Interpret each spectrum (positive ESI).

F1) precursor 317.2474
81.070 (Intensität 268) C6H9+ / 95.086 (Intensität 313) C7H11+ / 105.070 (Intensität 197) C8H9+ / 121.101 (Intensität 188) / 147.117 (Intensität 201) / 157.101 (Intensität 190) C12H13+ /
159.117 (Intensität 297) C12H15+ / 161.133 (Intensität 223) C12H17+ / 173.133 (Intensität 170) C13H17+ / 175.148 (Intensität 180) C13H19+ / 255.211 (Intensität 414) C19H27+ loss of C2H6O2 / 281.226 (Intensität 653) C21H29+ loss of 2 H2O /
299.237 (Intensität 563) C21H31O+ loss of H2O / 317.247 (Intensität 999) C21H33O2+ (precursor)
Composition C21H33O2+; not identified further. tR 231 s.

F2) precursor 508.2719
410.305 (Intensität 999) C27H40NO2+ loss of H2O4S / 428.316 (Intensität 111) C27H42NO3+ loss of SO3 / 508.272 (Intensität 330) C27H42NO6S+ (precursor)
Likely formula C27H41NO6S ([M+H]+, ion C27H42NO6S+). tR 239 s.

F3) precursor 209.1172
67.054 (Intensität 267) C5H7+ / 79.054 (Intensität 489) C6H7+ / 81.070 (Intensität 455) C6H9+ / 93.070 (Intensität 632) C7H9+ / 95.049 (Intensität 304) C6H7O+ / 95.086 (Intensität 714) C7H11+ /
97.028 (Intensität 257) C5H5O2+ / 107.085 (Intensität 616) C8H11+ / 121.101 (Intensität 324) / 135.117 (Intensität 870) / 145.101 (Intensität 715) C11H13+ loss of CH2O2 + H2O / 149.059 (Intensität 294) C9H9O2+ loss of C3H8O /
163.112 (Intensität 999) C11H15O+ loss of CH2O2 / 209.116 (Intensität 360) C12H17O3+ (precursor)
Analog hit: Dihydroactinidiolide | CC1(C)CCCC2(C)OC(=O)C=C12 | [M+H]+ | delta +27.9949 | +CO. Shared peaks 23, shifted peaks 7. Likely C12H16O3, observed as [M+H]+. The formula is firmer than the structure. tR 236 s.

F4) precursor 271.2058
81.070 (Intensität 83) C6H9+ / 95.086 (Intensität 75) C7H11+ / 107.086 (Intensität 155) C8H11+ / 131.085 (Intensität 67) C10H11+ / 143.086 (Intensität 85) C11H11+ / 145.101 (Intensität 256) C11H13+ /
147.117 (Intensität 110) / 157.101 (Intensität 124) C12H13+ / 159.117 (Intensität 253) C12H15+ / 171.117 (Intensität 98) C13H15+ / 173.133 (Intensität 80) C13H17+ loss of C6H10O / 197.132 (Intensität 77) C15H17+ loss of C4H10O /
253.195 (Intensität 520) C19H25+ loss of H2O / 271.206 (Intensität 999) C19H27O+ (precursor)
Composition C19H27O+; not identified further. Likely class: Steroids and steroid derivatives. tR 245 s.

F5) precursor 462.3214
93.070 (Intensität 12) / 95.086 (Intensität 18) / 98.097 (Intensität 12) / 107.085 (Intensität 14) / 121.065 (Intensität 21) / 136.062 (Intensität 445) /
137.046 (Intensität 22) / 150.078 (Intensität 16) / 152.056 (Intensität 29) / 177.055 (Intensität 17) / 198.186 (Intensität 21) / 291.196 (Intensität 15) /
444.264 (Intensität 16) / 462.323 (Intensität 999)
Unassigned. tR 244 s.

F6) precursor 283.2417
81.070 (Intensität 100) C6H9+ / 95.085 (Intensität 99) C7H11+ / 107.085 (Intensität 72) C8H11+ / 109.101 (Intensität 72) C8H13+ / 121.101 (Intensität 82) / 133.101 (Intensität 77) /
135.117 (Intensität 84) / 145.101 (Intensität 73) C11H13+ / 147.117 (Intensität 70) / 159.117 (Intensität 110) C12H15+ / 173.132 (Intensität 90) C13H17+ / 187.148 (Intensität 113) C14H19+ loss of C7H12 /
201.163 (Intensität 112) C15H21+ loss of C6H10 / 283.242 (Intensität 999) C21H31+ (precursor)
Precursor ion composition C21H31+; no structure assigned. tR 248 s.

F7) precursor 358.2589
58.066 (Intensität 124) C3H8N+ / 72.045 (Intensität 105) C3H6NO+ / 74.060 (Intensität 881) C3H8NO+ / 86.060 (Intensität 86) C4H8NO+ / 99.081 (Intensität 115) C6H11O+ / 100.112 (Intensität 175) C6H14N+ /
102.055 (Intensität 162) C4H8NO2+ / 154.122 (Intensität 117) C9H16NO+ / 172.133 (Intensität 999) C9H18NO2+ / 202.144 (Intensität 106) C10H20NO3+ / 226.144 (Intensität 140) C12H20NO3+ / 244.154 (Intensität 728) C12H22NO4+ /
258.170 (Intensität 117) C13H24NO4+ / 358.258 (Intensität 453) C19H36NO5+ (precursor)
Best ion formula, uncertain: C19H36NO5+. tR 229 s.
Structure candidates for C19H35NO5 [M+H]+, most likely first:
CC(CCCC(O)C=CC(=O)O)COC1CC(C)(C)N(O)C(C)(C)C1, p=10%
CCC(C)(C)C(=O)OCCCC(=O)OC1CC(C)(C)N(O)C(C)(C)C1, p=5%
not listed, p=85%

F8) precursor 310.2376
67.055 (Intensität 29) C5H7+ / 70.065 (Intensität 30) C4H8N+ / 71.086 (Intensität 34) C5H11+ / 81.070 (Intensität 26) C6H9+ / 91.866 (Intensität 26) / 93.070 (Intensität 27) C7H9+ /
95.086 (Intensität 34) C7H11+ / 136.076 (Intensität 58) C8H10NO+ / 138.128 (Intensität 106) C9H16N+ / 159.043 (Intensität 24) / 251.058 (Intensität 71) / 292.198 (Intensität 41) /
292.227 (Intensität 441) C18H30NO2+ loss of H2O / 310.238 (Intensität 999) C18H32NO3+ (precursor)
Composition C18H32NO3+; not identified further. tR 229 s.

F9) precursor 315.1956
93.070 (Intensität 225) C7H9+ / 95.085 (Intensität 225) C7H11+ / 107.086 (Intensität 233) C8H11+ / 131.086 (Intensität 227) C10H11+ / 159.117 (Intensität 261) C12H15+ / 161.096 (Intensität 273) C11H13O+ /
189.091 (Intensität 214) C12H13O2+ / 241.097 (Intensität 454) / 255.113 (Intensität 368) / 269.190 (Intensität 233) C19H25O+ loss of CH2O2 / 283.108 (Intensität 361) / 297.185 (Intensität 904) C20H25O2+ loss of H2O /
297.221 (Intensität 319) / 315.195 (Intensität 999) C20H27O3+ (precursor)
Composition C20H27O3+; not identified further. tR 245 s.

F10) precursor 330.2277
71.086 (Intensität 45) C5H11+ / 81.070 (Intensität 33) / 86.097 (Intensität 49) C5H12N+ / 97.101 (Intensität 37) / 125.096 (Intensität 47) C8H13O+ / 238.180 (Intensität 55) C14H24NO2+ loss of C3H8O3 /
252.196 (Intensität 293) C15H26NO2+ loss of C2H6O3 / 260.140 (Intensität 58) / 270.206 (Intensität 106) C15H28NO3+ loss of C2H4O2 / 284.222 (Intensität 999) C16H30NO3+ loss of CH2O2 / 302.821 (Intensität 74) / 303.156 (Intensität 45) /
308.825 (Intensität 58) / 330.227 (Intensität 209) C17H32NO5+ (precursor)
Likely formula C17H31NO5 ([M+H]+, ion C17H32NO5+). tR 225 s.

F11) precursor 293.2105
67.055 (Intensität 183) C5H7+ / 71.086 (Intensität 147) C5H11+ / 81.070 (Intensität 207) C6H9+ / 85.029 (Intensität 271) C4H5O2+ / 93.070 (Intensität 172) C7H9+ / 95.049 (Intensität 286) C6H7O+ /
95.085 (Intensität 221) C7H11+ / 107.086 (Intensität 128) C8H11+ / 151.112 (Intensität 564) C10H15O+ / 163.112 (Intensität 174) C11H15O+ / 165.128 (Intensität 133) C11H17O+ / 177.127 (Intensität 159) C12H17O+ /
275.201 (Intensität 324) C18H27O2+ loss of H2O / 293.211 (Intensität 999) C18H29O3+ (precursor)
Composition C18H29O3+; not identified further. tR 228 s.

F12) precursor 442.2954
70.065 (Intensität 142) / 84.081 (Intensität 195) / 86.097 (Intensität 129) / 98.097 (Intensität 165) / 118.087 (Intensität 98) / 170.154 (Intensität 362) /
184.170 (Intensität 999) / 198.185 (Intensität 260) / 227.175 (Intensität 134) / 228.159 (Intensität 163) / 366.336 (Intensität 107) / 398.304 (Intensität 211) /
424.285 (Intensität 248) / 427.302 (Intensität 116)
Unassigned. tR 242 s.

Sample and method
Source given for the study: environmental samples
MS platform: Q Exactive
Sample: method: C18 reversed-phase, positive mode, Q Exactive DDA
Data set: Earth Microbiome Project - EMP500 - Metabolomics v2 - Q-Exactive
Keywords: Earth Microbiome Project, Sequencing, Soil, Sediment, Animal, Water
